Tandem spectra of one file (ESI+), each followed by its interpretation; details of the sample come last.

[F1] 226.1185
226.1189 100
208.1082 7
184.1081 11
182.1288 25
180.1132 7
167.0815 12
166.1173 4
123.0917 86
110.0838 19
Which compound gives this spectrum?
Composition C10H16N3O3+; not identified further. Class: Carboxylic acids and derivatives. (p = 1.00). Retention 0.3 min.
Fragment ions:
- 226.1189 = C10H16N3O3+ precursor
- 208.1082 = C10H14N3O2+
- 184.1081 = C8H14N3O2+
- 182.1288 = C9H16N3O+
- 180.1132 = C9H14N3O+
- 167.0815 = C8H11N2O2+
- 123.0917 = C7H11N2+

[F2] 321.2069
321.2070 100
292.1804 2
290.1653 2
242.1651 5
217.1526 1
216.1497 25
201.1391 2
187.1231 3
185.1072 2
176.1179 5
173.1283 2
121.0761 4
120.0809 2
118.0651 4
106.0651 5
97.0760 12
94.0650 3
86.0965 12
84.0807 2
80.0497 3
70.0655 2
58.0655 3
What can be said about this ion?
Best ion formula, uncertain: C20H25N4+. (p = 0.59). Retention 0.5 min.
Fragment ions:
- 321.2070 = C20H25N4+ precursor
- 292.1804 = C19H22N3+
- 290.1653 = C19H20N3+
- 242.1651 = C15H20N3+
- 216.1497 = C13H18N3+
- 201.1391 = C13H17N2+
- 187.1231 = C12H15N2+
- 185.1072 = C12H13N2+
- 176.1179 = C10H14N3+
- 121.0761 = C7H9N2+
- 120.0809 = C8H10N+
- 118.0651 = C8H8N+
- 106.0651 = C7H8N+
- 97.0760 = C5H9N2+
- 94.0650 = C6H8N+
- 86.0965 = C5H12N+
- 84.0807 = C5H10N+
- 80.0497 = C5H6N+
- 70.0655 = C4H8N+
- 58.0655 = C3H8N+

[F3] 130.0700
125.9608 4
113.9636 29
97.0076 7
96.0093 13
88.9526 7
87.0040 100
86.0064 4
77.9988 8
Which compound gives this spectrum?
No annotation. Retention 1.8 min.

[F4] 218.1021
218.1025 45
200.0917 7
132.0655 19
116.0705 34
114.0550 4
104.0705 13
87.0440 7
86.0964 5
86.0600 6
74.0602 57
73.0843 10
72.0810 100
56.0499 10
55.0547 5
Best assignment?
C9H16NO5+; most likely C9H15NO5 as [M+H]+. No structure assigned. Class: Carboxylic acids and derivatives. (p = 0.98). Retention 0.5 min.
Fragment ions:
- 218.1025 = C9H16NO5+ precursor
- 200.0917 = C9H14NO4+
- 132.0655 = C5H10NO3+
- 116.0705 = C5H10NO2+
- 114.0550 = C5H8NO2+
- 104.0705 = C4H10NO2+
- 87.0440 = C4H7O2+
- 86.0964 = C5H12N+
- 86.0600 = C4H8NO+
- 74.0602 = C3H8NO+
- 72.0810 = C4H10N+
- 56.0499 = C3H6N+
- 55.0547 = C4H7+

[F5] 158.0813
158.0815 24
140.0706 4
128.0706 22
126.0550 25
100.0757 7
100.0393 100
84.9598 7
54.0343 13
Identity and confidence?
Composition C7H12NO3+; not identified further. (p = 0.99). Retention 0.3 min.
Fragment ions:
- 158.0815 = C7H12NO3+ precursor
- 140.0706 = C7H10NO2+
- 128.0706 = C6H10NO2+
- 126.0550 = C6H8NO2+
- 100.0757 = C5H10NO+
- 100.0393 = C4H6NO2+
- 54.0343 = C3H4N+

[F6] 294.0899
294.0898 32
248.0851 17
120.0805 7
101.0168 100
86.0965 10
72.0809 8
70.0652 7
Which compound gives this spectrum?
C13H16N3O3S+; most likely C13H15N3O3S as [M+H]+. No structure assigned. (p = 0.75). Retention 1.5 min.
Possible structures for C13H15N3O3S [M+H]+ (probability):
- 21% NC1=NC(C(=O)NC(Cc2ccccc2)C(=O)O)CS1 (in silico)
- 79% other
Fragment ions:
- 294.0898 = C13H16N3O3S+ precursor
- 248.0851 = C12H14N3OS+
- 120.0805 = C8H10N+
- 101.0168 = C3H5N2S+
- 86.0965 = C5H12N+
- 72.0809 = C4H10N+
- 70.0652 = C4H8N+

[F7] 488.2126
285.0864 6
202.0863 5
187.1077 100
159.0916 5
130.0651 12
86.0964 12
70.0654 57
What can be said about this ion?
C23H30N5O7+; most likely C23H29N5O7 as [M+H]+. No structure assigned. Class: Polypeptides. (p = 1.00). Retention 1.7 min.
Possible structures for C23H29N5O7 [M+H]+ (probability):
- 13% CC(NC(=O)C1CCCN1C(=O)C(CC(=O)O)NC(=O)C(N)Cc1c[nH]c2ccccc12)C(=O)O (in silico)
- 6% CC(NC(=O)C1CCCN1C(=O)C(Cc1c[nH]c2ccccc12)NC(=O)C(N)CC(=O)O)C(=O)O (in silico)
- 81% other
Fragment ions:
- 285.0864 = C15H13N2O4+
- 202.0863 = C12H12NO2+
- 187.1077 = C8H15N2O3+
- 159.0916 = C10H11N2+
- 130.0651 = C9H8N+
- 86.0964 = C5H12N+
- 70.0654 = C4H8N+

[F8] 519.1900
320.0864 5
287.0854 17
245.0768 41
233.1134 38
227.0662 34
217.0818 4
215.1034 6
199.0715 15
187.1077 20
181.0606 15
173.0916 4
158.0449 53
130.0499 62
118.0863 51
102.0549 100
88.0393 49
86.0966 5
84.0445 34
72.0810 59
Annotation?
C20H31N4O12+; most likely C20H30N4O12 as [M+H]+. No structure assigned. Class: Carboxylic acids and derivatives. (p = 0.97). Retention 1.3 min.
Possible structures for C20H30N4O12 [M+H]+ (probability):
- 17% CC(=O)NC(CC(=O)O)C(=O)NC(CCC(=O)O)C(=O)NC(CC(=O)O)C(=O)NC(C(=O)O)C(C)C (in silico)
- 5% CC(=O)NC(CC(=O)O)C(=O)NC(CCC(=O)O)C(=O)NC(C(=O)NC(CC(=O)O)C(=O)O)C(C)C
- 4% CC(=O)N(C(=O)C(NC(=O)C(CCC(=O)O)NC(=O)C(N)CC(=O)O)C(C)C)C(CC(=O)O)C(=O)O
- 74% other
Fragment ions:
- 245.0768 = C9H13N2O6+
- 233.1134 = C9H17N2O5+
- 227.0662 = C9H11N2O5+
- 217.0818 = C8H13N2O5+
- 215.1034 = C9H15N2O4+
- 199.0715 = C8H11N2O4+
- 187.1077 = C8H15N2O3+
- 181.0606 = C8H9N2O3+
- 173.0916 = C7H13N2O3+
- 158.0449 = C6H8NO4+
- 130.0499 = C5H8NO3+
- 118.0863 = C5H12NO2+
- 102.0549 = C4H8NO2+
- 88.0393 = C3H6NO2+
- 86.0966 = C5H12N+
- 84.0445 = C4H6NO+
- 72.0810 = C4H10N+

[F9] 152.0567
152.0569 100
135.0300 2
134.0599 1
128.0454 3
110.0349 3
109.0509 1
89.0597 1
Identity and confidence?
Composition C5H6N5O+; not identified further. Class: Imidazopyrimidines. (p = 1.00). Retention 0.3 min.
Fragment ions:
- 152.0569 = C5H6N5O+ precursor
- 135.0300 = C5H3N4O+
- 110.0349 = C4H4N3O+
- 109.0509 = C4H5N4+

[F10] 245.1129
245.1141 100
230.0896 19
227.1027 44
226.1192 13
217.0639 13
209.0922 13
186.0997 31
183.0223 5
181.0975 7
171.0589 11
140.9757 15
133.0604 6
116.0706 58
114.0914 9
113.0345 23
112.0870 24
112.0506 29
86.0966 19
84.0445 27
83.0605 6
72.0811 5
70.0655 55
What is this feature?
C10H17N2O5+; most likely C10H16N2O5 as [M+H]+. No structure assigned. Class: Carboxylic acids and derivatives. (p = 0.98). Retention 0.3 min.
Possible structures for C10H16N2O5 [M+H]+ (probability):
- 28% Glu-Pro, NC(CCC(=O)O)C(=O)N1CCCC1C(=O)O
- 3% gamma-Glutamylproline, NC(CCC(=O)N1CCCC1C(=O)O)C(=O)O
- 69% other
Fragment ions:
- 245.1141 = C10H17N2O5+ precursor
- 230.0896 = C9H14N2O5+•
- 227.1027 = C10H15N2O4+
- 209.0922 = C10H13N2O3+
- 181.0975 = C9H13N2O2+
- 133.0604 = C4H9N2O3+
- 116.0706 = C5H10NO2+
- 114.0914 = C6H12NO+
- 113.0345 = C4H5N2O2+
- 86.0966 = C5H12N+
- 84.0445 = C4H6NO+
- 83.0605 = C4H7N2+
- 72.0811 = C4H10N+
- 70.0655 = C4H8N+

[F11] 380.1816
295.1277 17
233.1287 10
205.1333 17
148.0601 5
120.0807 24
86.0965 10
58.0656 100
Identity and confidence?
C18H26N3O6+; most likely C18H25N3O6 as [M+H]+. No structure assigned. (p = 0.99). Retention 0.9 min.
Fragment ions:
- 295.1277 = C14H19N2O5+
- 233.1287 = C13H17N2O2+
- 205.1333 = C12H17N2O+
- 148.0601 = C5H10NO4+
- 120.0807 = C8H10N+
- 86.0965 = C5H12N+
- 58.0656 = C3H8N+

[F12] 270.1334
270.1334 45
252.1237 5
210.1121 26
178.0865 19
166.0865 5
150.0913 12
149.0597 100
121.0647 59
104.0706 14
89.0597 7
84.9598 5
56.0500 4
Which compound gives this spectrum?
C13H20NO5+; most likely C13H19NO5 as [M+H]+. No structure assigned. Class: Carboxylic acids and derivatives. (p = 0.99). Retention 1.0 min.
Possible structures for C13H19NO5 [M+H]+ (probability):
- 14% COC(=O)C(NCC(O)C(O)CO)c1ccccc1 (in silico)
- 4% O=C(O)C(Cc1ccccc1)NCC(O)C(O)CO
- 82% other
Fragment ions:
- 270.1334 = C13H20NO5+ precursor
- 252.1237 = C13H18NO4+
- 210.1121 = C11H16NO3+
- 178.0865 = C10H12NO2+
- 166.0865 = C9H12NO2+
- 150.0913 = C9H12NO+
- 149.0597 = C9H9O2+
- 121.0647 = C8H9O+
- 104.0706 = C4H10NO2+
- 89.0597 = C4H9O2+
- 56.0500 = C3H6N+

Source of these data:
Source given for the study: environmental samples
Mass spectrometer: Q Exactive
Preparation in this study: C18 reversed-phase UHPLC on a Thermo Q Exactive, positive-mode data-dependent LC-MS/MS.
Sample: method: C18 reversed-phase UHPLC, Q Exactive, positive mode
Dataset: EMP 500 Metabolomics
Tags: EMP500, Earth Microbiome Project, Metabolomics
